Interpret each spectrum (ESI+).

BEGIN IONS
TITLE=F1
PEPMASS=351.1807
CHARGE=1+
75.0444 9 C3H7O2+
97.0286 65 C5H5O2+
129.0548 12 C6H9O3+
149.0599 9 C9H9O2+
149.0966 6 C10H13O+
175.1122 6 C12H15O+ (C7H12O5 lost)
203.1068 6 C13H15O2+ (C6H12O4 lost)
219.1020 15 C13H15O3+ (C6H12O3 lost)
221.1177 14 C13H17O3+ (C6H10O3 lost)
249.1126 100 C14H17O4+ (C5H10O2 lost)
273.1490 9 C17H21O3+ (C2H6O3 lost)
291.1602 7 C17H23O4+ (C2H4O2 lost)
301.1438 6 C18H21O4+ (CH6O2 lost)
315.1591 6 C19H23O4+ (2 H2O lost)
319.1553 21 C18H23O5+ (CH4O lost)
333.1695 11 C19H25O5+ (H2O lost)
334.1725 6
351.1805 63 C19H27O6+ precursor
END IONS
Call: The ion is C19H27O6+. (p = 1.00). Elutes at 7.3 min.

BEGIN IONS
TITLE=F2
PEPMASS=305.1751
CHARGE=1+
109.0650 17 C7H9O+ (C11H16O3 lost)
123.0806 8 C8H11O+ (C10H14O3 lost)
137.0598 12 C8H9O2+ (C10H16O2 lost)
151.0756 34 C9H11O2+ (C9H14O2 lost)
157.1016 9 C12H13+ (C6H12O4 lost)
161.0963 12 C11H13O+ (C7H12O3 lost)
173.0964 75 C12H13O+ (C6H12O3 lost)
189.0914 9 C12H13O2+ (C6H12O2 lost)
189.1277 11 C13H17O+ (C5H8O3 lost)
201.1281 11 C14H17O+ (C4H8O3 lost)
207.1382 9 C13H19O2+ (C5H6O2 lost)
227.1434 14 C16H19O+ (C2H6O3 lost)
229.1228 11 C15H17O2+ (C3H8O2 lost)
231.1014 15 C14H15O3+ (C4H10O lost)
245.1537 29 C16H21O2+ (C2H4O2 lost)
263.1646 11 C16H23O3+ (C2H2O lost)
287.1638 23 C18H23O3+ (H2O lost)
305.1743 100 C18H25O4+ precursor
END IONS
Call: The ion is C18H25O4+. (p = 1.00). Elutes at 7.3 min.

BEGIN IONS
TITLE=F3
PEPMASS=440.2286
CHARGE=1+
93.0701 32 C7H9+
121.0649 27 C8H9O+
232.1546 37 C11H22NO4+
327.1595 31 C20H23O4+ (C2H11NO4 lost)
345.1326 34 C19H21O6+ (C3H13NO2 lost)
345.1702 47 C20H25O5+ (C2H9NO3 lost)
359.1862 36 C21H27O5+ (CH7NO3 lost)
363.1417 30
368.2077 98 C19H30NO6+ (C3H4O2 lost)
373.1249 28
373.1671 41
387.1801 43 C22H27O6+ (2 H2O + NH3 lost)
391.1315 37
391.1818 44
404.1836 100 C22H28O7+•
405.1953 69
423.1611 30
423.2018 43 C22H31O8+ (NH3 lost)
END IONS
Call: The ion is C22H34NO8+. (p = 1.00). Elutes at 7.3 min.

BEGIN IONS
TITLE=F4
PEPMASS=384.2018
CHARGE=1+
161.0966 29 C11H13O+
189.0909 28 C12H13O2+ (C7H17NO5 lost)
229.1225 39
243.1378 30 C16H19O2+ (C3H11NO5 lost)
271.1332 40 C17H19O3+ (C2H11NO4 lost)
275.1281 35 C16H19O4+ (C3H11NO3 lost)
289.1435 59 C17H21O4+ (C2H9NO3 lost)
303.1594 44 C18H23O4+ (CH7NO3 lost)
307.1542 54 C17H23O5+ (C2H7NO2 lost)
317.1389 47 C18H21O5+ (CH9NO2 lost)
321.1700 62 C18H25O5+ (CH5NO2 lost)
331.1535 33 C19H23O5+ (2 H2O + NH3 lost)
331.1909 29
335.1129 29
335.1493 81 C18H23O6+ (CH7NO lost)
349.1648 100 C19H25O6+ (H2O + NH3 lost)
367.1371 38
367.1759 71 C19H27O7+ (NH3 lost)
END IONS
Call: Ion C19H30NO7+, likely [M+NH4]+ of C19H26O7; structure open. (p = 0.96). Elutes at 7.3 min.

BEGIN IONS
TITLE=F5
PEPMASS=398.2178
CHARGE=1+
215.1072 46 C14H15O2+ (C6H17NO5 lost)
257.1538 44 C17H21O2+ (C3H11NO5 lost)
285.1485 46 C18H21O3+ (C2H11NO4 lost)
303.1230 68 C17H19O5+ (C3H13NO2 lost)
303.1595 55 C18H23O4+ (C2H9NO3 lost)
317.1753 60 C19H25O4+ (CH7NO3 lost)
321.1335 44 C17H21O6+ (C3H11NO lost)
321.1706 45 C18H25O5+ (C2H7NO2 lost)
331.1542 65 C19H23O5+ (CH9NO2 lost)
335.1484 45 C18H23O6+ (C2H9NO lost)
335.1859 68 C19H27O5+ (CH5NO2 lost)
345.1701 52 C20H25O5+ (2 H2O + NH3 lost)
349.1284 60
349.1653 66 C19H25O6+ (CH7NO lost)
363.1432 48
363.1804 100 C20H27O6+ (H2O + NH3 lost)
381.1530 57
381.1918 76 C20H29O7+ (NH3 lost)
END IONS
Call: Ion C20H32NO7+, likely [M+NH4]+ of C20H28O7; structure open. (p = 0.93). Elutes at 7.3 min.

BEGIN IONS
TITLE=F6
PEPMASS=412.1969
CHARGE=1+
229.1229 40 C15H17O2+ (C5H13NO6 lost)
257.1176 37
271.1328 36 C17H19O3+ (C3H11NO5 lost)
285.1126 35 C17H17O4+ (C3H13NO4 lost)
289.1439 36 C17H21O4+ (C3H9NO4 lost)
299.1280 39 C18H19O4+ (C2H11NO4 lost)
317.1386 87 C18H21O5+ (C2H9NO3 lost)
331.1541 46 C19H23O5+ (CH7NO3 lost)
335.1494 52 C18H23O6+ (C2H7NO2 lost)
345.1332 55 C19H21O6+ (CH9NO2 lost)
345.1704 36
349.1652 55 C19H25O6+ (CH5NO2 lost)
359.1833 38
363.1439 100 C19H23O7+ (CH7NO lost)
363.1819 40
377.1589 88 C20H25O7+ (H2O + NH3 lost)
377.1975 59
395.1670 70
END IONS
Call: Ion C20H30NO8+, likely [M+NH4]+ of C20H26O8; structure open. (p = 0.98). Elutes at 7.3 min.

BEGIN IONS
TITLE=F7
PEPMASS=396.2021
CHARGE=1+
241.1231 24
255.1384 26 C17H19O2+ (C3H11NO5 lost)
259.1331 27 C16H19O3+ (C4H11NO4 lost)
273.1490 27 C17H21O3+ (C3H9NO4 lost)
283.1333 30 C18H19O3+ (C2H11NO4 lost)
287.1278 20 C17H19O4+ (C3H11NO3 lost)
287.1642 20 C18H23O3+ (C2H7NO4 lost)
301.1439 52 C18H21O4+ (C2H9NO3 lost)
315.1595 44 C19H23O4+ (CH7NO3 lost)
319.1545 49 C18H23O5+ (C2H7NO2 lost)
329.1390 31 C19H21O5+ (CH9NO2 lost)
333.1699 53 C19H25O5+ (CH5NO2 lost)
343.1540 30 C20H23O5+ (2 H2O + NH3 lost)
343.1907 19
347.1489 47 C19H23O6+ (CH7NO lost)
361.1646 100 C20H25O6+ (H2O + NH3 lost)
361.2023 26
379.1753 85 C20H27O7+ (NH3 lost)
END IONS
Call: Ion C20H30NO7+, likely [M+NH4]+ of C20H26O7; structure open. (p = 0.96). Elutes at 7.3 min.

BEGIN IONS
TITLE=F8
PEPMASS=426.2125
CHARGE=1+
243.1380 28 C16H19O2+ (C5H13NO6 lost)
271.1330 40
285.1487 43 C18H21O3+ (C3H11NO5 lost)
289.1438 29 C17H21O4+ (C4H11NO4 lost)
299.1279 40 C18H19O4+ (C3H13NO4 lost)
303.1594 34 C18H23O4+ (C3H9NO4 lost)
313.1437 53 C19H21O4+ (C2H11NO4 lost)
317.1389 34 C18H21O5+ (C3H11NO3 lost)
331.1542 74 C19H23O5+ (C2H9NO3 lost)
341.1384 28 C20H21O5+ (CH11NO3 lost)
345.1700 53 C20H25O5+ (CH7NO3 lost)
349.1652 48 C19H25O6+ (C2H7NO2 lost)
359.1490 58 C20H23O6+ (CH9NO2 lost)
363.1819 51 C20H27O6+ (CH5NO2 lost)
373.1613 35
377.1597 83 C20H25O7+ (CH7NO lost)
391.1750 100 C21H27O7+ (H2O + NH3 lost)
409.1883 65
END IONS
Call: Ion C21H32NO8+, likely [M+NH4]+ of C21H28O8; structure open. (p = 0.94). Elutes at 7.3 min.

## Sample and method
Source given for the study: Ocean Environmental Samples
MS platform: Q Exactive
Method: Q Exactive
Dataset: 220420 EcoHABMBARI0421 EnvMetabOrbi
